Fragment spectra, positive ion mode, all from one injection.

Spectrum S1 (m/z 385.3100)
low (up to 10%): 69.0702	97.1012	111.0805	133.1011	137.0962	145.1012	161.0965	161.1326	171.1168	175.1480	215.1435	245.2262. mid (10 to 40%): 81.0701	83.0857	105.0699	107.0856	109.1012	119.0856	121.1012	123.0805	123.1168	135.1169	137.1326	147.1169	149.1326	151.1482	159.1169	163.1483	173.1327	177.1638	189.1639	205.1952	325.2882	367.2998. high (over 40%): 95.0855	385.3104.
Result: Composition C26H41O2+; not identified further. Retention time: 5.4 min.
Assigned peaks: 385.3104 C26H41O2+ precursor; 367.2998 C26H39O+ loss of H2O; 325.2882 C24H37+ loss of C2H4O2; 245.2262 C18H29+; 215.1435 C15H19O+; 205.1952 C15H25+; 189.1639 C14H21+; 177.1638 C13H21+; 175.1480 C13H19+; 173.1327 C13H17+; 171.1168 C13H15+; 163.1483 C12H19+; 161.1326 C12H17+; 161.0965 C11H13O+; 159.1169 C12H15+; 151.1482 C11H19+; 149.1326 C11H17+; 147.1169 C11H15+; 145.1012 C11H13+; 137.1326 C10H17+; 137.0962 C9H13O+; 135.1169 C10H15+; 133.1011 C10H13+; 123.1168 C9H15+; 123.0805 C8H11O+; 121.1012 C9H13+; 119.0856 C9H11+; 111.0805 C7H11O+; 109.1012 C8H13+; 107.0856 C8H11+; 105.0699 C8H9+; 97.1012 C7H13+; 95.0855 C7H11+; 83.0857 C6H11+; 81.0701 C6H9+; 69.0702 C5H9+

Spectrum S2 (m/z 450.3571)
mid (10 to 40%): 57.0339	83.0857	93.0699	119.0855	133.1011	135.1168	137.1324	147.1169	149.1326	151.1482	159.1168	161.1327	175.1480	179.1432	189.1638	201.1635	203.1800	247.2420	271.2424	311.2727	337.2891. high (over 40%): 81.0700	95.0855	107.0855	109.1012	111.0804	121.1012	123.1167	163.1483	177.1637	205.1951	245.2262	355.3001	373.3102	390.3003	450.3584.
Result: Ion formula probably C27H48NO4+. Retention time: 5.3 min.
Assigned peaks: 450.3584 C27H48NO4+ precursor; 390.3003 C24H40NO3+ loss of C3H8O; 373.3102 C25H41O2+ loss of C2H7NO2; 355.3001 C25H39O+ loss of C2H9NO3; 337.2891 C25H37+; 271.2424 C20H31+; 247.2420 C18H31+; 245.2262 C18H29+; 205.1951 C15H25+; 203.1800 C15H23+; 201.1635 C15H21+; 189.1638 C14H21+; 179.1432 C12H19O+; 177.1637 C13H21+; 175.1480 C13H19+; 163.1483 C12H19+; 161.1327 C12H17+; 159.1168 C12H15+; 151.1482 C11H19+; 149.1326 C11H17+; 147.1169 C11H15+; 137.1324 C10H17+; 135.1168 C10H15+; 133.1011 C10H13+; 123.1167 C9H15+; 121.1012 C9H13+; 119.0855 C9H11+; 111.0804 C7H11O+; 109.1012 C8H13+; 107.0855 C8H11+; 95.0855 C7H11+; 93.0699 C7H9+; 83.0857 C6H11+; 81.0700 C6H9+; 57.0339 C3H5O+

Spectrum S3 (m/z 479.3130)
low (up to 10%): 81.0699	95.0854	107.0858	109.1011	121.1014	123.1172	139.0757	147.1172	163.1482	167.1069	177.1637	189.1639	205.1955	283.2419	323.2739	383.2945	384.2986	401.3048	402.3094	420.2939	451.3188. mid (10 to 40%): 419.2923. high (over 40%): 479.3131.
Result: Likely formula C29H44O4 ([M+Na]+, ion C29H44NaO4+). Retention time: 5.4 min.
Assigned peaks: 479.3131 C29H44NaO4+ precursor; 451.3188 C28H44NaO3+ loss of CO; 419.2923 C27H40NaO2+ loss of C2H4O2; 401.3048 C26H41O3+ loss of C3H3NaO; 384.2986 C24H41NaO2+•; 383.2945 C26H39O2+ loss of C3H5NaO2; 323.2739 C24H35+; 283.2419 C21H31+; 205.1955 C15H25+; 189.1639 C14H21+; 177.1637 C13H21+; 167.1069 C10H15O2+; 163.1482 C12H19+; 147.1172 C11H15+; 139.0757 C8H11O2+; 123.1172 C9H15+; 121.1014 C9H13+; 109.1011 C8H13+; 107.0858 C8H11+; 95.0854 C7H11+; 81.0699 C6H9+

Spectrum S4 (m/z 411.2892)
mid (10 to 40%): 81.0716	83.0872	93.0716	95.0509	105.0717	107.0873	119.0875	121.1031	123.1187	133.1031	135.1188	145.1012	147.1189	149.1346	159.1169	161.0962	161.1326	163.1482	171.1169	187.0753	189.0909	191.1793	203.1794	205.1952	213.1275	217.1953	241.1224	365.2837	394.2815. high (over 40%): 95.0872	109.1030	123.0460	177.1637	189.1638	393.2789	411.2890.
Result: Composition C27H39O3+; not identified further. Possibly formed in the source. Retention time: 5.4 min.
Assigned peaks: 411.2890 C27H39O3+ precursor; 393.2789 C27H37O2+ loss of H2O; 365.2837 C26H37O+ loss of CH2O2; 241.1224 C16H17O2+; 217.1953 C16H25+; 213.1275 C15H17O+; 205.1952 C15H25+; 203.1794 C15H23+; 191.1793 C14H23+; 189.1638 C14H21+; 189.0909 C12H13O2+; 187.0753 C12H11O2+; 177.1637 C13H21+; 171.1169 C13H15+; 163.1482 C12H19+; 161.1326 C12H17+; 161.0962 C11H13O+; 159.1169 C12H15+; 145.1012 C11H13+

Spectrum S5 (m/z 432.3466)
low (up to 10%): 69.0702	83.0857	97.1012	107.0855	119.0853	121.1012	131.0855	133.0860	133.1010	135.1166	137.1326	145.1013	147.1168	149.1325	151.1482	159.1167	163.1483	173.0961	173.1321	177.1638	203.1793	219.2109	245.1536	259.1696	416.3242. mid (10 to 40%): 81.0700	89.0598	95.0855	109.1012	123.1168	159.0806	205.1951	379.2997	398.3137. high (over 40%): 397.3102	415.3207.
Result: Composition C27H46NO3+; not identified further. Retention time: 5.3 min.
Assigned peaks: 415.3207 C27H43O3+ loss of NH3; 397.3102 C27H41O2+ loss of H2O + NH3; 379.2997 C27H39O+ loss of 2 H2O + NH3; 259.1696 C17H23O2+; 245.1536 C16H21O2+; 219.2109 C16H27+; 205.1951 C15H25+; 203.1793 C15H23+; 177.1638 C13H21+; 173.1321 C13H17+; 173.0961 C12H13O+; 163.1483 C12H19+; 159.1167 C12H15+; 159.0806 C11H11O+; 151.1482 C11H19+; 149.1325 C11H17+; 147.1168 C11H15+; 145.1013 C11H13+; 137.1326 C10H17+; 135.1166 C10H15+; 133.1010 C10H13+; 131.0855 C10H11+; 123.1168 C9H15+; 121.1012 C9H13+; 119.0853 C9H11+; 109.1012 C8H13+; 107.0855 C8H11+; 97.1012 C7H13+; 95.0855 C7H11+; 83.0857 C6H11+; 81.0700 C6H9+; 69.0702 C5H9+

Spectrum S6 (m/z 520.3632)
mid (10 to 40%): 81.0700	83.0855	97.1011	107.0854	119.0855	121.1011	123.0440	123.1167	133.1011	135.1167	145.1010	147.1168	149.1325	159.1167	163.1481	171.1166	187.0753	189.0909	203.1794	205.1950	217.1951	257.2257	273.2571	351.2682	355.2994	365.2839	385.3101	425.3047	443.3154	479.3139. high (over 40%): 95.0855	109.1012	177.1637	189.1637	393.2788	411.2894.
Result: Likely formula C30H46O6 ([M+NH4]+, ion C30H50NO6+). Retention time: 5.4 min.
Assigned peaks: 443.3154 C28H43O4+ loss of C2H7NO2; 425.3047 C28H41O3+ loss of C2H9NO3; 411.2894 C27H39O3+; 393.2788 C27H37O2+; 385.3101 C26H41O2+; 355.2994 C25H39O+; 273.2571 C20H33+; 257.2257 C19H29+; 217.1951 C16H25+; 205.1950 C15H25+; 203.1794 C15H23+; 189.1637 C14H21+; 189.0909 C12H13O2+; 187.0753 C12H11O2+; 177.1637 C13H21+; 171.1166 C13H15+; 163.1481 C12H19+; 159.1167 C12H15+; 149.1325 C11H17+; 147.1168 C11H15+; 145.1010 C11H13+; 135.1167 C10H15+; 133.1011 C10H13+; 123.1167 C9H15+; 123.0440 C7H7O2+; 121.1011 C9H13+; 119.0855 C9H11+; 109.1012 C8H13+; 107.0854 C8H11+; 97.1011 C7H13+; 95.0855 C7H11+; 83.0855 C6H11+; 81.0700 C6H9+

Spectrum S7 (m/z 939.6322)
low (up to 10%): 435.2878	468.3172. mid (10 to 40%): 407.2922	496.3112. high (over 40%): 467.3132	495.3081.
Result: No confident match or formula. Retention time: 5.4 min.

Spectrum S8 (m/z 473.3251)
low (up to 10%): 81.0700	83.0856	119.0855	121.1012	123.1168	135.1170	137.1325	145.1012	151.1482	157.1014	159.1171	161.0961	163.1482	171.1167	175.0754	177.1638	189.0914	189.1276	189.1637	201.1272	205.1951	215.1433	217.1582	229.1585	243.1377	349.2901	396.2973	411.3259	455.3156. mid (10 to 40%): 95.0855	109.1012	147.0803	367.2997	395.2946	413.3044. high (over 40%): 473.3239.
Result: Ion formula probably C29H45O5+. Retention time: 5.3 min.
Assigned peaks: 473.3239 C29H45O5+ precursor; 455.3156 C29H43O4+ loss of H2O; 413.3044 C27H41O3+ loss of C2H4O2; 411.3259 C28H43O2+ loss of CH2O3; 395.2946 C27H39O2+ loss of C2H6O3; 367.2997 C26H39O+; 349.2901 C26H37+; 243.1377 C16H19O2+; 229.1585 C16H21O+; 217.1582 C15H21O+; 215.1433 C15H19O+; 205.1951 C15H25+; 201.1272 C14H17O+; 189.1637 C14H21+; 189.1276 C13H17O+; 189.0914 C12H13O2+; 177.1638 C13H21+; 175.0754 C11H11O2+; 171.1167 C13H15+; 163.1482 C12H19+; 161.0961 C11H13O+; 159.1171 C12H15+; 157.1014 C12H13+; 151.1482 C11H19+; 147.0803 C10H11O+; 145.1012 C11H13+; 137.1325 C10H17+; 135.1170 C10H15+; 123.1168 C9H15+; 121.1012 C9H13+; 119.0855 C9H11+; 109.1012 C8H13+; 95.0855 C7H11+; 83.0856 C6H11+; 81.0700 C6H9+

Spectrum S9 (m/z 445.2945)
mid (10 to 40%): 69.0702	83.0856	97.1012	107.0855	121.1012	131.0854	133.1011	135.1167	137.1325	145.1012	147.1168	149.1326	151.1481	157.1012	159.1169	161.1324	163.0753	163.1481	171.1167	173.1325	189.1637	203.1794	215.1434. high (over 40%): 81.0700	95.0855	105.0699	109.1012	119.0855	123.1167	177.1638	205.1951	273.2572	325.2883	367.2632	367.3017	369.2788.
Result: Composition C27H41O5+; not identified further. Retention time: 5.3 min.
Assigned peaks: 369.2788 C25H37O2+ loss of C2H4O3; 367.2632 C25H35O2+ loss of C2H6O3; 325.2883 C24H37+; 273.2572 C20H33+; 215.1434 C15H19O+; 205.1951 C15H25+; 203.1794 C15H23+; 189.1637 C14H21+; 177.1638 C13H21+; 173.1325 C13H17+; 171.1167 C13H15+; 163.1481 C12H19+; 163.0753 C10H11O2+; 161.1324 C12H17+; 159.1169 C12H15+; 157.1012 C12H13+; 151.1481 C11H19+; 149.1326 C11H17+; 147.1168 C11H15+; 145.1012 C11H13+; 137.1325 C10H17+; 135.1167 C10H15+; 133.1011 C10H13+; 131.0854 C10H11+; 123.1167 C9H15+; 121.1012 C9H13+; 119.0855 C9H11+; 109.1012 C8H13+; 107.0855 C8H11+; 105.0699 C8H9+; 97.1012 C7H13+; 95.0855 C7H11+; 83.0856 C6H11+; 81.0700 C6H9+; 69.0702 C5H9+

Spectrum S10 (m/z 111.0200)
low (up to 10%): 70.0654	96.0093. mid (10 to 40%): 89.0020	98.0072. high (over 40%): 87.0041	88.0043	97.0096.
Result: Unknown. Retention time: 5.4 min.

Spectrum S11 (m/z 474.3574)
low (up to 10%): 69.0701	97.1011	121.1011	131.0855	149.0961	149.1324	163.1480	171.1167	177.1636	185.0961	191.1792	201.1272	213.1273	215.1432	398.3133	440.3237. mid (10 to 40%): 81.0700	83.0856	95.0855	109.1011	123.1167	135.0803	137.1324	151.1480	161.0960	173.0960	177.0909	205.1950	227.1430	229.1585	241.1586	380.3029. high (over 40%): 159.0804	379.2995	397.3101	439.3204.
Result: Composition C29H48NO4+; not identified further. Retention time: 5.4 min.
Assigned peaks: 439.3204 C29H43O3+ loss of H2O + NH3; 397.3101 C27H41O2+ loss of C2H7NO2; 379.2995 C27H39O+ loss of C2H9NO3; 241.1586 C17H21O+; 229.1585 C16H21O+; 227.1430 C16H19O+; 215.1432 C15H19O+; 213.1273 C15H17O+; 205.1950 C15H25+; 201.1272 C14H17O+; 191.1792 C14H23+; 185.0961 C13H13O+; 177.1636 C13H21+; 177.0909 C11H13O2+; 173.0960 C12H13O+; 171.1167 C13H15+; 163.1480 C12H19+; 161.0960 C11H13O+; 159.0804 C11H11O+; 151.1480 C11H19+; 149.1324 C11H17+; 149.0961 C10H13O+; 137.1324 C10H17+; 135.0803 C9H11O+; 131.0855 C10H11+; 123.1167 C9H15+; 121.1011 C9H13+; 109.1011 C8H13+; 97.1011 C7H13+; 95.0855 C7H11+; 83.0856 C6H11+; 81.0700 C6H9+; 69.0701 C5H9+

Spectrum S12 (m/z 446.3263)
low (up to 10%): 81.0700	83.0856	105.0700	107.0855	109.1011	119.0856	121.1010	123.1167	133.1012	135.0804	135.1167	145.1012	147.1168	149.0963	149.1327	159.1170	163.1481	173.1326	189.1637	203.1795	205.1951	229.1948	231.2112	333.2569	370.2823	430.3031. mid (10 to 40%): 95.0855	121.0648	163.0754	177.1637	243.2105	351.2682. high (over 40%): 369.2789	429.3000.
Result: Composition C27H44NO4+; not identified further. Retention time: 5.4 min.
Assigned peaks: 429.3000 C27H41O4+ loss of NH3; 369.2789 C25H37O2+ loss of C2H7NO2; 351.2682 C25H35O+ loss of C2H9NO3; 333.2569 C25H33+; 243.2105 C18H27+; 231.2112 C17H27+; 229.1948 C17H25+; 205.1951 C15H25+; 203.1795 C15H23+; 189.1637 C14H21+; 177.1637 C13H21+; 173.1326 C13H17+; 163.1481 C12H19+; 163.0754 C10H11O2+; 159.1170 C12H15+; 149.1327 C11H17+; 149.0963 C10H13O+; 147.1168 C11H15+; 145.1012 C11H13+; 135.1167 C10H15+; 135.0804 C9H11O+; 133.1012 C10H13+; 123.1167 C9H15+; 121.1010 C9H13+; 121.0648 C8H9O+; 119.0856 C9H11+; 109.1011 C8H13+; 107.0855 C8H11+; 105.0700 C8H9+; 95.0855 C7H11+; 83.0856 C6H11+; 81.0700 C6H9+

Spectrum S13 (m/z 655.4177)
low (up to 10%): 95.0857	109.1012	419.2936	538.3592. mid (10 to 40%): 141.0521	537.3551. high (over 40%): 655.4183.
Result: Likely formula C37H60O8 ([M+Na]+, ion C37H60NaO8+). Likely class: Prenol lipids. Retention time: 5.4 min.
Assigned peaks: 655.4183 C37H60NaO8+ precursor; 419.2936 C27H40NaO2+; 141.0521 C5H10NaO3+; 109.1012 C8H13+; 95.0857 C7H11+

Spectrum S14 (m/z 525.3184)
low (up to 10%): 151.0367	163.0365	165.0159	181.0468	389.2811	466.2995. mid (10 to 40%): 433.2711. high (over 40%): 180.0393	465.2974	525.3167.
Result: Likely formula C30H46O6 ([M+Na]+, ion C30H46NaO6+). Retention time: 5.4 min.
Assigned peaks: 525.3167 C30H46NaO6+ precursor; 465.2974 C28H42NaO4+ loss of C2H4O2; 433.2711 C27H38NaO3+ loss of C3H8O3; 389.2811 C26H38NaO+; 181.0468 C7H10NaO4+; 165.0159 C6H6NaO4+; 163.0365 C7H8NaO3+; 151.0367 C6H8NaO3+

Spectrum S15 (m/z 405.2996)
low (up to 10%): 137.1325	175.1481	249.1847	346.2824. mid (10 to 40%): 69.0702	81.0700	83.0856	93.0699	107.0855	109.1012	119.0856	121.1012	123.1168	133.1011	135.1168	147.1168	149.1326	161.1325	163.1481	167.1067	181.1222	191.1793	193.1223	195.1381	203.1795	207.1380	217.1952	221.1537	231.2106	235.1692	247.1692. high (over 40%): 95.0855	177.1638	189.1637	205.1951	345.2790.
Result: Composition C25H41O4+; not identified further. Retention time: 5.3 min.
Assigned peaks: 345.2790 C23H37O2+ loss of C2H4O2; 249.1847 C16H25O2+; 247.1692 C16H23O2+; 235.1692 C15H23O2+; 231.2106 C17H27+; 221.1537 C14H21O2+; 217.1952 C16H25+; 207.1380 C13H19O2+; 205.1951 C15H25+; 203.1795 C15H23+; 195.1381 C12H19O2+; 193.1223 C12H17O2+; 191.1793 C14H23+; 189.1637 C14H21+; 181.1222 C11H17O2+; 177.1638 C13H21+; 175.1481 C13H19+; 167.1067 C10H15O2+; 163.1481 C12H19+; 161.1325 C12H17+; 149.1326 C11H17+; 147.1168 C11H15+; 137.1325 C10H17+; 135.1168 C10H15+; 133.1011 C10H13+; 123.1168 C9H15+; 121.1012 C9H13+; 119.0856 C9H11+; 109.1012 C8H13+; 107.0855 C8H11+; 95.0855 C7H11+; 93.0699 C7H9+; 83.0856 C6H11+; 81.0700 C6H9+; 69.0702 C5H9+

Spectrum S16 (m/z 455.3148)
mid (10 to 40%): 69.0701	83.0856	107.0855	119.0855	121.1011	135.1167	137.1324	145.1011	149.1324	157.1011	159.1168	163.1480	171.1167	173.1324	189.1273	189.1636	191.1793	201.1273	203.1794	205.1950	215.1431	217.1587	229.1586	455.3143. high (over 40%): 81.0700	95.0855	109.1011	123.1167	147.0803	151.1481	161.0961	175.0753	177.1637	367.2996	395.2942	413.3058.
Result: Composition C29H43O4+; not identified further. Retention time: 5.3 min.
Assigned peaks: 455.3143 C29H43O4+ precursor; 413.3058 C27H41O3+ loss of C2H2O; 395.2942 C27H39O2+ loss of C2H4O2; 367.2996 C26H39O+ loss of C3H4O3; 229.1586 C16H21O+; 217.1587 C15H21O+; 215.1431 C15H19O+; 205.1950 C15H25+; 203.1794 C15H23+; 201.1273 C14H17O+; 191.1793 C14H23+; 189.1636 C14H21+; 189.1273 C13H17O+; 177.1637 C13H21+; 175.0753 C11H11O2+; 173.1324 C13H17+; 171.1167 C13H15+; 163.1480 C12H19+; 161.0961 C11H13O+; 159.1168 C12H15+; 157.1011 C12H13+; 151.1481 C11H19+; 149.1324 C11H17+; 147.0803 C10H11O+; 145.1011 C11H13+; 137.1324 C10H17+; 135.1167 C10H15+; 123.1167 C9H15+; 121.1011 C9H13+; 119.0855 C9H11+; 109.1011 C8H13+; 107.0855 C8H11+; 95.0855 C7H11+; 83.0856 C6H11+; 81.0700 C6H9+; 69.0701 C5H9+

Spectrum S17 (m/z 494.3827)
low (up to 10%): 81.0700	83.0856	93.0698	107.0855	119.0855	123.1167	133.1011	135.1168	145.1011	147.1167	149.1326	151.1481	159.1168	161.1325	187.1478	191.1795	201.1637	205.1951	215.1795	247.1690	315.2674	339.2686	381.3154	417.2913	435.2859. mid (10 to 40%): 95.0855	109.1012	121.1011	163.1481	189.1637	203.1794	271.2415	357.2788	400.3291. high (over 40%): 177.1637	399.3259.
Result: Likely formula C29H48O5 ([M+NH4]+, ion C29H52NO5+). Retention time: 5.4 min.
Assigned peaks: 399.3259 C27H43O2+ loss of C2H9NO3; 381.3154 C27H41O+; 315.2674 C22H35O+; 271.2415 C20H31+; 247.1690 C16H23O2+; 215.1795 C16H23+; 205.1951 C15H25+; 203.1794 C15H23+; 201.1637 C15H21+; 191.1795 C14H23+; 189.1637 C14H21+; 187.1478 C14H19+; 177.1637 C13H21+; 163.1481 C12H19+; 161.1325 C12H17+; 159.1168 C12H15+; 151.1481 C11H19+; 149.1326 C11H17+; 147.1167 C11H15+; 145.1011 C11H13+; 135.1168 C10H15+; 133.1011 C10H13+; 123.1167 C9H15+; 121.1011 C9H13+; 119.0855 C9H11+; 109.1012 C8H13+; 107.0855 C8H11+; 95.0855 C7H11+; 93.0698 C7H9+; 83.0856 C6H11+; 81.0700 C6H9+

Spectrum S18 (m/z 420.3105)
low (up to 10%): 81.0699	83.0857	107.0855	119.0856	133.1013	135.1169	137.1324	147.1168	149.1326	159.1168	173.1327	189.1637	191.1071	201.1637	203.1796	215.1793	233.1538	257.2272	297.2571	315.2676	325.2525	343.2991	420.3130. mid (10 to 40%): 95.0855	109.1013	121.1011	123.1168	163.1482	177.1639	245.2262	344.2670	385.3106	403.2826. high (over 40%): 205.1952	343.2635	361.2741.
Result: Composition C25H42NO4+; not identified further. Retention time: 5.3 min.
Assigned peaks: 420.3130 C25H42NO4+ precursor; 403.2826 C25H39O4+ loss of NH3; 361.2741 C23H37O3+ loss of C2H5NO; 343.2991 C24H39O+ loss of CH3NO3; 343.2635 C23H35O2+ loss of C2H7NO2; 325.2525 C23H33O+ loss of C2H9NO3; 315.2676 C22H35O+; 297.2571 C22H33+; 257.2272 C19H29+; 245.2262 C18H29+; 233.1538 C15H21O2+; 215.1793 C16H23+; 205.1952 C15H25+; 203.1796 C15H23+; 201.1637 C15H21+; 191.1071 C12H15O2+; 189.1637 C14H21+; 177.1639 C13H21+; 173.1327 C13H17+; 163.1482 C12H19+; 159.1168 C12H15+; 149.1326 C11H17+; 147.1168 C11H15+; 137.1324 C10H17+; 135.1169 C10H15+; 133.1013 C10H13+; 123.1168 C9H15+; 121.1011 C9H13+; 119.0856 C9H11+; 109.1013 C8H13+; 107.0855 C8H11+; 95.0855 C7H11+; 83.0857 C6H11+; 81.0699 C6H9+

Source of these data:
Source given for the study: environmental samples
MS platform: Q Exactive
Study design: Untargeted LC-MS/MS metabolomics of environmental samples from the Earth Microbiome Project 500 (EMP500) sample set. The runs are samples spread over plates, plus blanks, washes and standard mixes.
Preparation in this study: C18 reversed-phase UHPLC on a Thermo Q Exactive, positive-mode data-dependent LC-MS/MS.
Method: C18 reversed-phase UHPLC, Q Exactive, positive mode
Dataset: EMP 500 Metabolomics
MassIVE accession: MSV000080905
